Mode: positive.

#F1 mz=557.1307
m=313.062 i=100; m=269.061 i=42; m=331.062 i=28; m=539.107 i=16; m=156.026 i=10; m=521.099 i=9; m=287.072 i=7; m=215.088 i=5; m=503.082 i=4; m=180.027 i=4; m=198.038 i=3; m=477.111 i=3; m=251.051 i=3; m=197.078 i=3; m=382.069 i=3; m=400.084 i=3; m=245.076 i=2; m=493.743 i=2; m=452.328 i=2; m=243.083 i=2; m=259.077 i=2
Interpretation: Unknown. Retention time: 184 s.

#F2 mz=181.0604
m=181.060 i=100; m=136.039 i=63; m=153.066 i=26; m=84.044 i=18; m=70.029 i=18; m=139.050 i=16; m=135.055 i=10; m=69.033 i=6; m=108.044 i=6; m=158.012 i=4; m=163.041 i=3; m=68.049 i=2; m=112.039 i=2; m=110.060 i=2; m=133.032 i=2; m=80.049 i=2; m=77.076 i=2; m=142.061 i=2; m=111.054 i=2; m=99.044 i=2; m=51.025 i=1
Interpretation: Ion formula C8H9N2O3+; adduct and structure open. Retention time: 184 s.
Peak formulas, by exact mass: 181.060 = C8H9N2O3+ (precursor) | 153.066 = C7H9N2O2+ | 139.050 = C6H7N2O2+ | 136.039 = C7H6NO2+ | 135.055 = C7H7N2O+ | 108.044 = C6H6NO+ | 84.044 = C4H6NO+ | 70.029 = C3H4NO+ | 69.033 = C4H5O+

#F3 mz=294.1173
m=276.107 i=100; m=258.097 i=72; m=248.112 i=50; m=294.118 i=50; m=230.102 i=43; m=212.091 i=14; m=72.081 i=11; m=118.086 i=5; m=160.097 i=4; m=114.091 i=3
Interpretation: C11H20NO8+; most likely C11H19NO8 as [M+H]+. No structure assigned. Retention time: 185 s.
Structure candidates for C11H19NO8 [M+H]+, most likely first: CC(C)C(NC(=O)C1OC(O)C(O)C(O)C1O)C(=O)O (in silico) 0.22 | something else 0.78
Peak formulas, by exact mass: 294.118 = C11H20NO8+ (precursor) | 276.107 = C11H18NO7+ | 258.097 = C11H16NO6+ | 248.112 = C10H18NO6+ | 230.102 = C10H16NO5+ | 212.091 = C10H14NO4+ | 118.086 = C5H12NO2+ | 72.081 = C4H10N+

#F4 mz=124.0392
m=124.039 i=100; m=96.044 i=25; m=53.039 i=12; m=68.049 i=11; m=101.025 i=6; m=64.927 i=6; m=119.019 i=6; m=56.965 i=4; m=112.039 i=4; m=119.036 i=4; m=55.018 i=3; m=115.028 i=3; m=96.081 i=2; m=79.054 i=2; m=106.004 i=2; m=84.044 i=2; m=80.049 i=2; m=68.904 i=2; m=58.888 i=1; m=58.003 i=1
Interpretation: Ion formula C6H6NO2+; adduct and structure open. Retention time: 187 s.
Structure candidates for C6H7NO3 [M+H-H2O]+, most likely first: 3-hydroxy-5-(hydroxymethyl)-1H-pyridin-2-one, O=c1[nH]cc(CO)cc1O 0.07 | 2-hydroxy-1-methylpyrrole-3-carboxylic acid, Cn1ccc(C(=O)O)c1O 0.05 | 1-(hydroxymethyl)pyrrole-2-carboxylic acid, O=C(O)c1cccn1CO 0.03 | something else 0.85
Peak formulas, by exact mass: 124.039 = C6H6NO2+ (precursor) | 96.044 = C5H6NO+ | 80.049 = C5H6N+ | 68.049 = C4H6N+ | 55.018 = C3H3O+ | 53.039 = C4H5+

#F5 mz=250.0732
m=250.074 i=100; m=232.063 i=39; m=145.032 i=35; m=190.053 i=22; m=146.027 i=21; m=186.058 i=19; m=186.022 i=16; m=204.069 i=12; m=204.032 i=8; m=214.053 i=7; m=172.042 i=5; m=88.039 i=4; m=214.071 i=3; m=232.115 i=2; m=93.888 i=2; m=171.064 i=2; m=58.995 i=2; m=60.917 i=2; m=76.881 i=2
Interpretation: C9H16NO5S+; most likely C9H15NO5S as [M+H]+. No structure assigned. Retention time: 188 s.
Structure candidates for C9H15NO5S [M+H]+, most likely first: C=CCSCC(NC(CO)C(=O)O)C(=O)O (in silico) 0.12 | something else 0.88
Peak formulas, by exact mass: 250.074 = C9H16NO5S+ (precursor) | 232.063 = C9H14NO4S+ | 214.071 = C9H12NO5+ | 214.053 = C9H12NO3S+ | 204.069 = C8H14NO3S+ | 204.032 = C7H10NO4S+ | 190.053 = C7H12NO3S+ | 186.058 = C8H12NO2S+ | 186.022 = C7H8NO3S+ | 172.042 = C7H10NO2S+ | 171.064 = C8H11O4+ | 146.027 = C5H8NO2S+ | 145.032 = C6H9O2S+ | 88.039 = C3H6NO2+ | 58.995 = C2H3S+

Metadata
Organism: Homo sapiens
Material: meconium
Method: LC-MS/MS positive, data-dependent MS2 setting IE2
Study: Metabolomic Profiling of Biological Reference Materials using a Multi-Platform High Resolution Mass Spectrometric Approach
Tags: Metabolomics, Biofluid
